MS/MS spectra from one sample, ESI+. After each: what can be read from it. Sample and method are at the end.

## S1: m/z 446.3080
446.3073 100 C23H44NO7+ (precursor)
85.0265 24 C4H5O2+
249.1820 14
145.0466 6 C6H9O4+
144.0988 6
221.1874 5 C15H25O+
351.2137 5 C20H31O5+ (C3H13NO2 lost)
203.1770 4 C15H23+
147.1146 4 C11H15+
207.1717 4 C14H23O+
189.1609 3 C14H21+
323.2189 3
250.1851 3
123.1147 2 C9H15+
151.1096 2 C10H15O+
267.1931 2 C16H27O3+
121.0980 2
135.1155 2 C10H15+
97.0990 2 C7H13+
133.0992 2 C10H13+
225.1828 2 C14H25O2+
369.2244 2 C20H33O6+ (C3H11NO lost)
95.0845 2 C7H11+
213.1606 2 C16H21+
165.1246 2 C11H17O+
107.0824 2
81.0677 2 C6H9+
231.1696 2
Result: Composition C23H44NO7+; not identified further. Observed at 4.6 min.

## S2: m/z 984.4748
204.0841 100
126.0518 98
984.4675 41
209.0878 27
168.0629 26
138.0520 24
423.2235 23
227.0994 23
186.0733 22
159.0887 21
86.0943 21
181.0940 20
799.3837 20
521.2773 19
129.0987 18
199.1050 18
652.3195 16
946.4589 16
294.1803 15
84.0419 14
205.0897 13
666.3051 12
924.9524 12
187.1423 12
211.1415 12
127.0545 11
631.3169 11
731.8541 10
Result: No confident match or formula. Observed at 4.6 min.

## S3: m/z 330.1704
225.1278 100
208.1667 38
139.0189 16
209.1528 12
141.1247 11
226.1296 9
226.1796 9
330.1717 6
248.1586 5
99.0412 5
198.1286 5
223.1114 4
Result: No confident match or formula. Observed at 4.7 min.

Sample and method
Organism: Mus musculus
MS platform: maXis
Material: feces
Health: unhealthy (Salmonella infected)
Treatment: Salmonella infection
Sex: female
Extract: 50% methanol
Method: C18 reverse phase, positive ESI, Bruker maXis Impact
Time: day 15
Data set: SEED - Mouse Fecal Samples
Accession: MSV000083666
